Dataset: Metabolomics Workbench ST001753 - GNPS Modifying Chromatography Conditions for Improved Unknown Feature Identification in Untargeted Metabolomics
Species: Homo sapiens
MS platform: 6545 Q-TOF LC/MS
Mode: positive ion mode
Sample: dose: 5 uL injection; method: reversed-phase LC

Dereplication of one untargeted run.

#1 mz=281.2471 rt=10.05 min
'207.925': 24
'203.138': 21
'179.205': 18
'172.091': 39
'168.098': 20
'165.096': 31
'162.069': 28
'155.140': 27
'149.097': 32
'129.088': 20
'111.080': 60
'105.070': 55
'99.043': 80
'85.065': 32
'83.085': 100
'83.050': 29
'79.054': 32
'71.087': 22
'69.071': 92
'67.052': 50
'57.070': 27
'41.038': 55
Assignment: The ion is C18H33O2+. (p = 0.96).
Peaks:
- 41.038 C3H5+
- 57.070 C4H9+
- 69.071 C5H9+
- 79.054 C6H7+
- 83.050 C5H7O+ loss of C13H26O
- 83.085 C6H11+ loss of C12H22O2
- 85.065 C5H9O+ loss of C13H24O
- 99.043 C5H7O2+ loss of C13H26
- 105.070 C8H9+ loss of C10H24O2
- 111.080 C7H11O+ loss of C11H22O
- 149.097 C10H13O+ loss of C8H20O

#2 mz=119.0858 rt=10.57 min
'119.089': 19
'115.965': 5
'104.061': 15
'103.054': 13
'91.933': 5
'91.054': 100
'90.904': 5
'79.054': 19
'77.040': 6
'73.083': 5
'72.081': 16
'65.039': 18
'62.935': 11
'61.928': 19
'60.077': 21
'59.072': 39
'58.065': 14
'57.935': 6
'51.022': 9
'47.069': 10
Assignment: The ion is C9H11+. Class: Unsaturated hydrocarbons. (p = 0.99).
Peaks:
- 51.022 C4H3+ loss of C5H8
- 65.039 C5H5+ loss of C4H6
- 77.040 C6H5+ loss of C3H6
- 79.054 C6H7+ loss of C3H4
- 91.054 C7H7+ loss of C2H4
- 103.054 C8H7+ loss of CH4
- 104.061 C8H8+•

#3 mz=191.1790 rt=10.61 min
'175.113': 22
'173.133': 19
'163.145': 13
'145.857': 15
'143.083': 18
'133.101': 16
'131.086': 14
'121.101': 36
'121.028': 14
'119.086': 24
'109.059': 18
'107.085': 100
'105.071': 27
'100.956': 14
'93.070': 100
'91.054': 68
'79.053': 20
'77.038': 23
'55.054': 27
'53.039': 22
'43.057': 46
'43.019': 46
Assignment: The ion is C14H23+. (p = 0.96).
Peaks:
- 53.039 C4H5+ loss of C10H18
- 55.054 C4H7+ loss of C10H16
- 77.038 C6H5+ loss of C8H18
- 91.054 C7H7+ loss of C7H16
- 93.070 C7H9+ loss of C7H14
- 107.085 C8H11+ loss of C6H12
- 119.086 C9H11+ loss of C5H12
- 121.101 C9H13+ loss of C5H10
- 133.101 C10H13+ loss of C4H10

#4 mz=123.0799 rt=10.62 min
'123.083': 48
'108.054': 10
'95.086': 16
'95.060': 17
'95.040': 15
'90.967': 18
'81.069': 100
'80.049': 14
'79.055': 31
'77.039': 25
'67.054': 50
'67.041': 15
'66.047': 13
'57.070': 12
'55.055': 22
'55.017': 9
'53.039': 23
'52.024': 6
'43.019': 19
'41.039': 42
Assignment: The ion is C8H11O+. (p = 0.92).
Peaks:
- 41.039 C3H5+ loss of C5H6O
- 43.019 C2H3O+ loss of C6H8
- 53.039 C4H5+ loss of C4H6O
- 55.017 C3H3O+ loss of C5H8
- 55.055 C4H7+ loss of C4H4O
- 57.070 C4H9+ loss of C4H2O
- 67.054 C5H7+ loss of C3H4O
- 77.039 C6H5+ loss of C2H6O
- 79.055 C6H7+ loss of C2H4O
- 81.069 C6H9+ loss of C2H2O
- 95.086 C7H11+ loss of CO

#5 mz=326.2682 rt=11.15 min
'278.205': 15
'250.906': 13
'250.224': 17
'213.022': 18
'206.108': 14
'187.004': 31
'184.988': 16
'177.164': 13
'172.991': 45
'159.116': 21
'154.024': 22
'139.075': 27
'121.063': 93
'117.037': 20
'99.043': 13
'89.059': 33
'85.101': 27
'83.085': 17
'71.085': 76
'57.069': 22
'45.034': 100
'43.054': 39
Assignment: The ion is C19H36NO3+. (p = 0.95).
Peaks:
- 43.054 C3H7+
- 45.034 C2H5O+
- 57.069 C4H9+
- 71.085 C5H11+
- 83.085 C6H11+
- 85.101 C6H13+
- 99.043 C5H7O2+
- 139.075 C8H11O2+ loss of C11H25NO
- 159.116 C12H15+ loss of C7H21NO3
- 177.164 C13H21+ loss of C6H15NO3

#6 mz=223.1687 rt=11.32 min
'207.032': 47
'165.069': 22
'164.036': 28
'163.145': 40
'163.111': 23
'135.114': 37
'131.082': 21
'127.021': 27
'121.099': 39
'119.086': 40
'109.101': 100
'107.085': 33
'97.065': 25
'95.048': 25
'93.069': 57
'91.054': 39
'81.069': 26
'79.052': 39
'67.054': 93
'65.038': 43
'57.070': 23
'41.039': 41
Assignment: Likely formula C14H22O2 ([M+H]+, ion C14H23O2+). (p = 0.92).
Peaks:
- 41.039 C3H5+ loss of C11H18O2
- 57.070 C4H9+ loss of C10H14O2
- 65.038 C5H5+ loss of C9H18O2
- 67.054 C5H7+ loss of C9H16O2
- 81.069 C6H9+ loss of C8H14O2
- 91.054 C7H7+ loss of C7H16O2
- 93.069 C7H9+ loss of C7H14O2
- 97.065 C6H9O+ loss of C8H14O
- 107.085 C8H11+ loss of C6H12O2
- 109.101 C8H13+ loss of C6H10O2
- 119.086 C9H11+ loss of C5H12O2
- 163.111 C11H15O+ loss of C3H8O

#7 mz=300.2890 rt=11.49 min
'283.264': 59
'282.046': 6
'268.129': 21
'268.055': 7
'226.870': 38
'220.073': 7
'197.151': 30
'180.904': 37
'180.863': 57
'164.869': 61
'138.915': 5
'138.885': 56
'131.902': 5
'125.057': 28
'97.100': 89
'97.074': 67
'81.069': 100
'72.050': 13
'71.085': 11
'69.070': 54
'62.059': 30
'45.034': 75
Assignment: The ion is C18H38NO2+. (p = 0.97).
Possible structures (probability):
- Palmitoylethanolamide, CCCCCCCCCCCCCCCC(=O)NCCO as [M+H]+ (0.17)
- 9E-hexadecenyl acetate, CCCCCCC=CCCCCCCCCOC(C)=O as [M+NH4]+ (0.04)
- 12Z-Hexadecenyl acetate, CCCC=CCCCCCCCCCCCOC(C)=O as [M+NH4]+ (0.04)
- not listed (0.75)
Peaks:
- 45.034 C2H5O+
- 62.059 C2H8NO+
- 69.070 C5H9+
- 71.085 C5H11+
- 81.069 C6H9+
- 97.100 C7H13+
- 283.264 C18H35O2+ loss of NH3

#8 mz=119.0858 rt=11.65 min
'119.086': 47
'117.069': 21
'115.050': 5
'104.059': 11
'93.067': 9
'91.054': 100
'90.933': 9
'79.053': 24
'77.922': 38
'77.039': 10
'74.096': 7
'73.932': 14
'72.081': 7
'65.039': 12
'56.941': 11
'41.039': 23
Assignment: The ion is C9H11+. (p = 0.99).
Peaks:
- 41.039 C3H5+ loss of C6H6
- 65.039 C5H5+ loss of C4H6
- 77.039 C6H5+ loss of C3H6
- 79.053 C6H7+ loss of C3H4
- 91.054 C7H7+ loss of C2H4
- 119.086 precursor

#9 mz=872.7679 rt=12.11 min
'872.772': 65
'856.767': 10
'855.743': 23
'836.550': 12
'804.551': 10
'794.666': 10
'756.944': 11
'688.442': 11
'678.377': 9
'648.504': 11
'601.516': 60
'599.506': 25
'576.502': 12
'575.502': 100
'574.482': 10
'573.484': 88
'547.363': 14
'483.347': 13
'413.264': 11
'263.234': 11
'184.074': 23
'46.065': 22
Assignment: The ion is C55H102NO6+. Class: Glycerolipids. (p = 0.99).
Peaks:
- 184.074 C9H12O4+•
- 573.484 C37H65O4+
- 574.482 C36H64NO4+
- 575.502 C37H67O4+
- 576.502 C36H66NO4+
- 599.506 C39H67O4+
- 601.516 C39H69O4+
- 855.743 C55H99O6+ loss of NH3
- 872.772 precursor

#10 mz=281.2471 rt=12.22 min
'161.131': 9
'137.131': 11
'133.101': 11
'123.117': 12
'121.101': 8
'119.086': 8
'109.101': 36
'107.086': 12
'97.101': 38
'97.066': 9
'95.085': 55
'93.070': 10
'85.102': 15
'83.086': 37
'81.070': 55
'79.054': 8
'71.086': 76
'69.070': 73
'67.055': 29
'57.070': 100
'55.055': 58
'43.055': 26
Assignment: The ion is C18H33O2+. Class: Fatty Acyls. (p = 1.00).
Peaks:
- 43.055 C3H7+
- 55.055 C4H7+
- 57.070 C4H9+
- 67.055 C5H7+
- 69.070 C5H9+
- 71.086 C5H11+
- 79.054 C6H7+
- 81.070 C6H9+
- 83.086 C6H11+ loss of C12H22O2
- 85.102 C6H13+ loss of C12H20O2
- 93.070 C7H9+ loss of C11H24O2
- 95.085 C7H11+ loss of C11H22O2
- 97.066 C6H9O+ loss of C12H24O
- 97.101 C7H13+ loss of C11H20O2
- 107.086 C8H11+ loss of C10H22O2
- 109.101 C8H13+ loss of C10H20O2
- 119.086 C9H11+ loss of C9H22O2
- 121.101 C9H13+ loss of C9H20O2
- 123.117 C9H15+ loss of C9H18O2
- 133.101 C10H13+ loss of C8H20O2

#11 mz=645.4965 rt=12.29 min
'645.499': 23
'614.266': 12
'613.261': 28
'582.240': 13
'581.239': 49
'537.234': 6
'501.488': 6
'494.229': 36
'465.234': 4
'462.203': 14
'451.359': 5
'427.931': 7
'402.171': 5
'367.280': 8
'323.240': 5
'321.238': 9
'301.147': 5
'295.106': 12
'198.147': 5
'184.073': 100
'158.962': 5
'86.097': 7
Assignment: Fragments are those of a sphingomyelin. Mass fits SM 30:2;O2, C35H69N2O6P, as [M+H]+.
Peaks:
- 86.097 C5H12N+
- 184.073 C5H15NO4P+
- 645.499 precursor

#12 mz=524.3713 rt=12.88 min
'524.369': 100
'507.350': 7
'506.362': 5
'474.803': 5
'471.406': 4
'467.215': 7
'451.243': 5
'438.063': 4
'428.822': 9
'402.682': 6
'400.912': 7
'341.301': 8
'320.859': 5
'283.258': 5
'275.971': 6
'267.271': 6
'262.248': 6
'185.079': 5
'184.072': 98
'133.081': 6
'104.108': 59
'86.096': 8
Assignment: lysophosphatidylcholine; LPC 18:0; C26H54NO7P; [M+H]+. Branching and the place of the chain on the backbone are not determined.
Peaks:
- 86.096 C5H12N+
- 104.108 C5H14NO+
- 184.072 C5H15NO4P+
- 506.362 C26H53NO6P+ loss of H2O
- 524.369 precursor

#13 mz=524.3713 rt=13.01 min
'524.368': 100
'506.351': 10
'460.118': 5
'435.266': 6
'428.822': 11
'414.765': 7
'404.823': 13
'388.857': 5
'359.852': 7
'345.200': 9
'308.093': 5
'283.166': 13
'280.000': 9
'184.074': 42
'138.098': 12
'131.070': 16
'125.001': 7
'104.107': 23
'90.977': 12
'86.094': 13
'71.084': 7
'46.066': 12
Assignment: Lipid: LPC 18:0 (C26H54NO7P, [M+H]+).
Peaks:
- 46.066 C2H8N+
- 71.084 C5H11+
- 104.107 C5H14NO+
- 131.070 C6H11O3+
- 184.074 C5H15NO4P+
- 283.166 C12H28O5P+
- 524.368 precursor

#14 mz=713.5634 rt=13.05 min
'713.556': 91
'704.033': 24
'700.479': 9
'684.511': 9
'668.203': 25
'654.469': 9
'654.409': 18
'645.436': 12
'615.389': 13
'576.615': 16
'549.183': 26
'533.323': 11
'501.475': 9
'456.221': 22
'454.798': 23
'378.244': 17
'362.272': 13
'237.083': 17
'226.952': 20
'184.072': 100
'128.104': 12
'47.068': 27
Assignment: Precursor ion composition C40H78N2O6P+; no structure assigned.
Peaks:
- 184.072 C5H15NO4P+
- 378.244 C25H32NO2+
- 713.556 precursor

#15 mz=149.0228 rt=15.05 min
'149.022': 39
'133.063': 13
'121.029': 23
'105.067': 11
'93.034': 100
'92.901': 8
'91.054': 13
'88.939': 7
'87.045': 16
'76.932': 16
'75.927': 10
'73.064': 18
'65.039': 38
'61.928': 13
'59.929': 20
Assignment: The ion is C8H5O3+. (p = 0.98).
Peaks:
- 65.039 C5H5+ loss of C3O3
- 93.034 C6H5O+ loss of C2O2
- 121.029 C7H5O2+ loss of CO
- 149.022 precursor

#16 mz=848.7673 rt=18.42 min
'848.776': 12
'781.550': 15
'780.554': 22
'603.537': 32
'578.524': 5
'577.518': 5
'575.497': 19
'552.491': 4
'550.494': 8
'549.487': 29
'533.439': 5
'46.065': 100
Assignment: The ion is C53H102NO6+. Class: Glycerolipids. (p = 0.91).
Peaks:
- 549.487 C35H65O4+
- 577.518 C37H69O4+
- 603.537 C39H71O4+
- 848.776 precursor
